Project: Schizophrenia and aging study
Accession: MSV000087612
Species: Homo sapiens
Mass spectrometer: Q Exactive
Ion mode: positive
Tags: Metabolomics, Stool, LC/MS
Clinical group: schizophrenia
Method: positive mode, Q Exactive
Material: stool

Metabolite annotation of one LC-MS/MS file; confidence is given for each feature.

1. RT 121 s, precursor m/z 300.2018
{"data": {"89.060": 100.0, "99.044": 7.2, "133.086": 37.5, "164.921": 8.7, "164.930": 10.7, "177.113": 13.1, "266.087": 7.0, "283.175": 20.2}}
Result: Best structure, with high confidence: Hexaethylene glycol, OCCOCCOCCOCCOCCOCCO (C12H26O7, [M+NH4]+). Class: Organooxygen compounds. Estimated probability 0.97.
Chance of each structure for C12H26O7 [M+NH4]+: Hexaethylene glycol, OCCOCCOCCOCCOCCOCCO (0.97); not listed (0.03)
Fragment ions: m/z 89.060 C4H9O2+ from *CCOCCO; m/z 99.044 C5H7O2+; m/z 133.086 C6H13O3+ from *CCOCCOCCO; m/z 283.175 C12H27O7+ (NH3 lost)

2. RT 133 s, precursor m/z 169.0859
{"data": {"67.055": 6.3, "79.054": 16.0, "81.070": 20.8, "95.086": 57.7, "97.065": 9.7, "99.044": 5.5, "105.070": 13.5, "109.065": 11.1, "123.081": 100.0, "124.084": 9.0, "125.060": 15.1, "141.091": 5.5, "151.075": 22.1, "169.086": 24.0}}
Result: The ion is C9H13O3+. Estimated probability 1.00.
Fragment ions: m/z 67.055 C5H7+; m/z 79.054 C6H7+ (C3H6O3 lost); m/z 81.070 C6H9+ (C3H4O3 lost); m/z 95.086 C7H11+ (C2H2O3 lost); m/z 97.065 C6H9O+ (C3H4O2 lost); m/z 99.044 C5H7O2+ (C4H6O lost); m/z 105.070 C8H9+ (CH2O2 + H2O lost); m/z 109.065 C7H9O+ (C2H4O2 lost); m/z 123.081 C8H11O+ (CH2O2 lost); m/z 125.060 C7H9O2+ (C2H4O lost); m/z 141.091 C8H13O2+ (CO lost); m/z 151.075 C9H11O2+ (H2O lost); m/z 169.086 C9H13O3+ (precursor)

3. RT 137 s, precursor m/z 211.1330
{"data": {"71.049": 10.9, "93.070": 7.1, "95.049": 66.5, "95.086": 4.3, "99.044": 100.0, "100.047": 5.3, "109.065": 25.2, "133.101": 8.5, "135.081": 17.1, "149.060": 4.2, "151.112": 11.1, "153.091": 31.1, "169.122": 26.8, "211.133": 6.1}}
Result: The ion is C12H19O3+. Estimated probability 1.00.
Fragment ions: m/z 71.049 C4H7O+; m/z 93.070 C7H9+; m/z 95.049 C6H7O+; m/z 95.086 C7H11+; m/z 99.044 C5H7O2+; m/z 109.065 C7H9O+; m/z 133.101 C10H13+ (C2H6O3 lost); m/z 135.081 C9H11O+ (C3H8O2 lost); m/z 149.060 C9H9O2+ (C3H10O lost); m/z 151.112 C10H15O+ (C2H4O2 lost); m/z 153.091 C9H13O2+ (C3H6O lost); m/z 169.122 C10H17O2+ (C2H2O lost); m/z 211.133 C12H19O3+ (precursor)

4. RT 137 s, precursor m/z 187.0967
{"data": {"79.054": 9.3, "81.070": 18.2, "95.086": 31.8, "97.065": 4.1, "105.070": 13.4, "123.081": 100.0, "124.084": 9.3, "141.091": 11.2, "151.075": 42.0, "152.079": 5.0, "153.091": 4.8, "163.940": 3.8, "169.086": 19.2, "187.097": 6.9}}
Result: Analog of Azelaic acid (O=C(O)CCCCCCCC(=O)O); mass difference -2.0157, -H2. (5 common, 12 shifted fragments) Likely C9H14O4, observed as [M+H]+. The formula is firmer than the structure.
Fragment ions: m/z 79.054 C6H7+; m/z 81.070 C6H9+; m/z 95.086 C7H11+ (C2H4O4 lost); m/z 105.070 C8H9+ (CH6O4 lost); m/z 123.081 C8H11O+ (CH2O2 + H2O lost); m/z 141.091 C8H13O2+ (CH2O2 lost); m/z 151.075 C9H11O2+ (2 H2O lost); m/z 169.086 C9H13O3+ (H2O lost); m/z 187.097 C9H15O4+ (precursor)

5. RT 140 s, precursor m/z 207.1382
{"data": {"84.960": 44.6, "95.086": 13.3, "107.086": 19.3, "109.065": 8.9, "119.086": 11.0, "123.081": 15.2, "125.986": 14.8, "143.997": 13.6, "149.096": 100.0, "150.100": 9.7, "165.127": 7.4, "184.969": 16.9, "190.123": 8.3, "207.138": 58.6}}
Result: The ion is C13H19O2+. Estimated probability 1.00.
Fragment ions: m/z 95.086 C7H11+; m/z 107.086 C8H11+; m/z 109.065 C7H9O+ (C6H10O lost); m/z 119.086 C9H11+ (C4H8O2 lost); m/z 123.081 C8H11O+ (C5H8O lost); m/z 149.096 C10H13O+ (C3H6O lost); m/z 165.127 C11H17O+ (C2H2O lost); m/z 207.138 C13H19O2+ (precursor)

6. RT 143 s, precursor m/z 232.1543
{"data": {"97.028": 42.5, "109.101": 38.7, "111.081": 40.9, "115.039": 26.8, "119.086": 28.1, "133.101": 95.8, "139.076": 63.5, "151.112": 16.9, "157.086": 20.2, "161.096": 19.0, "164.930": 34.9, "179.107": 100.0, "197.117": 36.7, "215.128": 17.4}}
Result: The ion is C11H22NO4+. Estimated probability 1.00.
Fragment ions: m/z 97.028 C5H5O2+; m/z 109.101 C8H13+; m/z 111.081 C7H11O+; m/z 115.039 C5H7O3+; m/z 119.086 C9H11+; m/z 133.101 C10H13+ (CH9NO4 lost); m/z 139.076 C8H11O2+ (C3H11NO2 lost); m/z 151.112 C10H15O+ (CH7NO3 lost); m/z 157.086 C8H13O3+ (C3H9NO lost); m/z 161.096 C11H13O+ (H9NO3 lost); m/z 179.107 C11H15O2+ (2 H2O + NH3 lost); m/z 197.117 C11H17O3+ (H2O + NH3 lost); m/z 215.128 C11H19O4+ (NH3 lost)

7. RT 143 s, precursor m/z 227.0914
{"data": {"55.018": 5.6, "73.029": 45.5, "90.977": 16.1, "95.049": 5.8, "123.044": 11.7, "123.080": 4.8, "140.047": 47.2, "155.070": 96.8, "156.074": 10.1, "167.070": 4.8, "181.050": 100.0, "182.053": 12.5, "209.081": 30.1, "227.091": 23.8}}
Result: Likely formula C11H14O5 ([M+H]+, ion C11H15O5+). Class: Organooxygen compounds. Estimated probability 1.00.
Chance of each structure for C11H14O5 [M+H]+: COc1cc(C(=O)CCO)cc(OC)c1O (0.44); COc1cc(C(=O)CCO)cc(CO)c1O (0.03); not listed (0.53)
Fragment ions: m/z 55.018 C3H3O+; m/z 73.029 C3H5O2+; m/z 95.049 C6H7O+; m/z 123.044 C7H7O2+; m/z 123.080 C8H11O+; m/z 140.047 C7H8O3+•; m/z 155.070 C8H11O3+ (C3H4O2 lost); m/z 167.070 C9H11O3+ (C2H4O2 lost); m/z 181.050 C9H9O4+ (C2H6O lost); m/z 209.081 C11H13O4+ (H2O lost); m/z 227.091 C11H15O5+ (precursor)

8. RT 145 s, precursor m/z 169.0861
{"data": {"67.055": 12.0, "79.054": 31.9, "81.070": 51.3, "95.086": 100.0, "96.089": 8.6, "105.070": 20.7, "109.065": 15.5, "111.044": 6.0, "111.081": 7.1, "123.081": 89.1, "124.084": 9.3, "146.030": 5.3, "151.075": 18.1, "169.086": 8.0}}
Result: The ion is C9H13O3+. Estimated probability 1.00.
Fragment ions: m/z 67.055 C5H7+; m/z 79.054 C6H7+ (C3H6O3 lost); m/z 81.070 C6H9+ (C3H4O3 lost); m/z 95.086 C7H11+ (C2H2O3 lost); m/z 105.070 C8H9+ (CH2O2 + H2O lost); m/z 109.065 C7H9O+ (C2H4O2 lost); m/z 111.044 C6H7O2+ (C3H6O lost); m/z 111.081 C7H11O+ (C2H2O2 lost); m/z 123.081 C8H11O+ (CH2O2 lost); m/z 151.075 C9H11O2+ (H2O lost); m/z 169.086 C9H13O3+ (precursor)

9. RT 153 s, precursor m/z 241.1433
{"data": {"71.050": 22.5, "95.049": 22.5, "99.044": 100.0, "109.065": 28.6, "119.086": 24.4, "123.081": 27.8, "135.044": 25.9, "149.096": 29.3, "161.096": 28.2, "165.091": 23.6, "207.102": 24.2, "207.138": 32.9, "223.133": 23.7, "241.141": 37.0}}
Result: The ion is C13H21O4+. Estimated probability 0.98.
Fragment ions: m/z 71.050 C4H7O+; m/z 95.049 C6H7O+; m/z 99.044 C5H7O2+; m/z 109.065 C7H9O+; m/z 119.086 C9H11+; m/z 123.081 C8H11O+; m/z 149.096 C10H13O+ (C3H8O3 lost); m/z 161.096 C11H13O+ (C2H8O3 lost); m/z 165.091 C10H13O2+ (C3H8O2 lost); m/z 207.102 C12H15O3+ (CH6O lost); m/z 223.133 C13H19O3+ (H2O lost); m/z 241.141 C13H21O4+ (precursor)

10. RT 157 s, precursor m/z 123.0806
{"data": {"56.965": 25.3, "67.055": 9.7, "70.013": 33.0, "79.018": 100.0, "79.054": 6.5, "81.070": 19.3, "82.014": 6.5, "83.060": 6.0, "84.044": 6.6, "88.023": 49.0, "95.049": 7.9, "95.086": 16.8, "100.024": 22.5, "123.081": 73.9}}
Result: Likely formula C8H10O ([M+H]+, ion C8H11O+). Estimated probability 0.98.
Fragment ions: m/z 67.055 C5H7+ (C3H4O lost); m/z 79.018 C5H3O+ (C3H8 lost); m/z 79.054 C6H7+ (C2H4O lost); m/z 81.070 C6H9+ (C2H2O lost); m/z 95.049 C6H7O+ (C2H4 lost); m/z 95.086 C7H11+ (CO lost); m/z 123.081 C8H11O+ (precursor)

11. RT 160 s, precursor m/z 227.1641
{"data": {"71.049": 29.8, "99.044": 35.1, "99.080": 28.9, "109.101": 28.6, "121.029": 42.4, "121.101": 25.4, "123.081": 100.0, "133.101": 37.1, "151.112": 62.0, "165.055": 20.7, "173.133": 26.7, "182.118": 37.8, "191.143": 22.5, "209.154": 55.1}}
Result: The ion is C13H23O3+. Estimated probability 1.00.
Fragment ions: m/z 71.049 C4H7O+; m/z 99.044 C5H7O2+; m/z 99.080 C6H11O+; m/z 109.101 C8H13+; m/z 121.101 C9H13+; m/z 123.081 C8H11O+; m/z 133.101 C10H13+ (C3H10O3 lost); m/z 151.112 C10H15O+ (C3H8O2 lost); m/z 173.133 C13H17+ (3 H2O lost); m/z 191.143 C13H19O+ (2 H2O lost); m/z 209.154 C13H21O2+ (H2O lost)

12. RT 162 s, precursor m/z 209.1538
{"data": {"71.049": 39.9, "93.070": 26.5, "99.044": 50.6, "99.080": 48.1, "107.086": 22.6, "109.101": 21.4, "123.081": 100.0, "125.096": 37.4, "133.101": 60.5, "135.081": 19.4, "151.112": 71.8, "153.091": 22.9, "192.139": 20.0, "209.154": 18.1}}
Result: The ion is C13H21O2+. Estimated probability 1.00.
Fragment ions: m/z 71.049 C4H7O+; m/z 93.070 C7H9+; m/z 99.044 C5H7O2+; m/z 99.080 C6H11O+; m/z 107.086 C8H11+; m/z 109.101 C8H13+; m/z 123.081 C8H11O+ (C5H10O lost); m/z 125.096 C8H13O+ (C5H8O lost); m/z 133.101 C10H13+ (C3H8O2 lost); m/z 135.081 C9H11O+ (C4H10O lost); m/z 151.112 C10H15O+ (C3H6O lost); m/z 153.091 C9H13O2+ (C4H8 lost); m/z 209.154 C13H21O2+ (precursor)

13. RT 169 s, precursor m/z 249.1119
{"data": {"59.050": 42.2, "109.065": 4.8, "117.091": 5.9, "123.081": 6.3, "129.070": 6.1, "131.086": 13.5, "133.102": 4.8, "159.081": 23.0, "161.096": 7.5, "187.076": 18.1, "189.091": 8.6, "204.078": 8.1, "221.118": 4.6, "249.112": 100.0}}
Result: The ion is C14H17O4+. Estimated probability 1.00.
Fragment ions: m/z 59.050 C3H7O+; m/z 109.065 C7H9O+; m/z 117.091 C6H13O2+; m/z 123.081 C8H11O+; m/z 129.070 C10H9+; m/z 131.086 C10H11+; m/z 133.102 C10H13+; m/z 159.081 C11H11O+ (C3H6O3 lost); m/z 161.096 C11H13O+ (C3H4O3 lost); m/z 187.076 C12H11O2+ (C2H6O2 lost); m/z 189.091 C12H13O2+ (C2H4O2 lost); m/z 204.078 C12H12O3+•; m/z 221.118 C13H17O3+ (CO lost); m/z 249.112 C14H17O4+ (precursor)

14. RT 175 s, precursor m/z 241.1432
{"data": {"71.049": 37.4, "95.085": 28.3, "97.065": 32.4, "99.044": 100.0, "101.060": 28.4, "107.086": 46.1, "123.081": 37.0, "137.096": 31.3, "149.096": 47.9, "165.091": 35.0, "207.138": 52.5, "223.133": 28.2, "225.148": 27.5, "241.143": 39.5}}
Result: The ion is C13H21O4+. May be an in-source fragment. Estimated probability 0.98.
Fragment ions: m/z 71.049 C4H7O+; m/z 95.085 C7H11+; m/z 97.065 C6H9O+; m/z 99.044 C5H7O2+; m/z 101.060 C5H9O2+; m/z 107.086 C8H11+; m/z 123.081 C8H11O+; m/z 137.096 C9H13O+; m/z 149.096 C10H13O+ (C3H8O3 lost); m/z 165.091 C10H13O2+ (C3H8O2 lost); m/z 223.133 C13H19O3+ (H2O lost); m/z 241.143 C13H21O4+ (precursor)

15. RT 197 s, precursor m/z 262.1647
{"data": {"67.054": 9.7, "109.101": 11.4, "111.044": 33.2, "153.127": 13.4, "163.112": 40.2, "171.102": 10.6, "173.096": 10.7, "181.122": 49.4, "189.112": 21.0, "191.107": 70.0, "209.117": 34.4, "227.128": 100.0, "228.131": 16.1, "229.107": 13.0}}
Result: Likely formula C12H20O5 ([M+NH4]+, ion C12H24NO5+). Estimated probability 0.97.
Chance of each structure for C12H20O5 [M+NH4]+: 4-Oxododecanedioic acid, O=C(O)CCCCCCCC(=O)CCC(=O)O (0.30); 6-Oxododecanedioic acid, O=C(O)CCCCCC(=O)CCCCC(=O)O (0.04); not listed (0.66)
Fragment ions: m/z 67.054 C5H7+; m/z 109.101 C8H13+; m/z 111.044 C6H7O2+; m/z 153.127 C10H17O+; m/z 163.112 C11H15O+ (CH9NO4 lost); m/z 171.102 C9H15O3+ (C3H9NO2 lost); m/z 173.096 C12H13O+ (H11NO4 lost); m/z 181.122 C11H17O2+ (CH7NO3 lost); m/z 189.112 C9H17O4+ (C3H7NO lost); m/z 191.107 C12H15O2+ (H9NO3 lost); m/z 209.117 C12H17O3+ (2 H2O + NH3 lost); m/z 227.128 C12H19O4+ (H2O + NH3 lost)

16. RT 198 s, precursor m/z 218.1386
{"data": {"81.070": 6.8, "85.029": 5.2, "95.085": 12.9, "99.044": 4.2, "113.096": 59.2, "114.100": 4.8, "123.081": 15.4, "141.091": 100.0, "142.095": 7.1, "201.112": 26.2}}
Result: The ion is C10H20NO4+. Estimated probability 1.00.
Fragment ions: m/z 81.070 C6H9+; m/z 85.029 C4H5O2+; m/z 95.085 C7H11+; m/z 99.044 C5H7O2+; m/z 113.096 C7H13O+; m/z 123.081 C8H11O+ (C2H9NO3 lost); m/z 141.091 C8H13O2+ (C2H7NO2 lost); m/z 201.112 C10H17O4+ (NH3 lost)

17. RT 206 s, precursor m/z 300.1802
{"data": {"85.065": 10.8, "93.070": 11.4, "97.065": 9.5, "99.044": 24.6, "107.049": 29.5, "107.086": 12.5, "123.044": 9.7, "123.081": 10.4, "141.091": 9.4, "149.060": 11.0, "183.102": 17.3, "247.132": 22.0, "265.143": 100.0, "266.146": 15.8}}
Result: Likely formula C15H22O5 ([M+NH4]+, ion C15H26NO5+). Estimated probability 0.96.
Fragment ions: m/z 85.065 C5H9O+; m/z 93.070 C7H9+; m/z 97.065 C6H9O+; m/z 99.044 C5H7O2+; m/z 107.049 C7H7O+; m/z 107.086 C8H11+; m/z 123.044 C7H7O2+; m/z 123.081 C8H11O+; m/z 141.091 C8H13O2+; m/z 149.060 C9H9O2+; m/z 183.102 C10H15O3+; m/z 247.132 C15H19O3+ (2 H2O + NH3 lost); m/z 265.143 C15H21O4+ (H2O + NH3 lost)

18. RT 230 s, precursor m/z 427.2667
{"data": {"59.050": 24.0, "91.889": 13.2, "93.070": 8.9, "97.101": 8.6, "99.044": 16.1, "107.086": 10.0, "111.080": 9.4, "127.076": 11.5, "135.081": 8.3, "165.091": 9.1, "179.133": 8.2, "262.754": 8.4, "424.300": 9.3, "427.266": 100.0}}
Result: Likely formula C21H40O7 ([M+Na]+, ion C21H40NaO7+). Class: Fatty Acyls. This ion alone may not settle the call. Estimated probability 0.92.
Fragment ions: m/z 59.050 C3H7O+; m/z 93.070 C7H9+; m/z 97.101 C7H13+; m/z 99.044 C5H7O2+; m/z 107.086 C8H11+; m/z 111.080 C7H11O+; m/z 127.076 C7H11O2+; m/z 135.081 C9H11O+; m/z 165.091 C10H13O2+; m/z 427.266 C21H40NaO7+ (precursor)

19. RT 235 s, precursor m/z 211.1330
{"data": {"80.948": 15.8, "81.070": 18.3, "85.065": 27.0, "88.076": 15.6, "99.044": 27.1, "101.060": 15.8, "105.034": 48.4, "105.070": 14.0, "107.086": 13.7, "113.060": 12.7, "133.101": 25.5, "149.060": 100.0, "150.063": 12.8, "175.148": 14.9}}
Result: The ion is C12H19O3+. Estimated probability 1.00.
Fragment ions: m/z 81.070 C6H9+; m/z 85.065 C5H9O+; m/z 99.044 C5H7O2+; m/z 101.060 C5H9O2+; m/z 105.034 C7H5O+; m/z 105.070 C8H9+; m/z 107.086 C8H11+; m/z 113.060 C6H9O2+ (C6H10O lost); m/z 133.101 C10H13+ (C2H6O3 lost); m/z 149.060 C9H9O2+ (C3H10O lost)

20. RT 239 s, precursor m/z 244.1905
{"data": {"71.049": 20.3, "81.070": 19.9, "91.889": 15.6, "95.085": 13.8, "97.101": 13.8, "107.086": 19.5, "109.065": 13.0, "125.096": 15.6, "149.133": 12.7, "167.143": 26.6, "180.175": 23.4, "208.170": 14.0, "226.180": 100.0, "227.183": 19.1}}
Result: The ion is C13H26NO3+. Estimated probability 0.99.
Fragment ions: m/z 71.049 C4H7O+; m/z 81.070 C6H9+; m/z 95.085 C7H11+; m/z 97.101 C7H13+; m/z 107.086 C8H11+; m/z 109.065 C7H9O+; m/z 125.096 C8H13O+; m/z 149.133 C11H17+ (C2H9NO3 lost); m/z 167.143 C11H19O+ (C2H7NO2 lost); m/z 180.175 C12H22N+ (CH2O2 + H2O lost); m/z 208.170 C13H22NO+ (2 H2O lost); m/z 226.180 C13H24NO2+ (H2O lost)
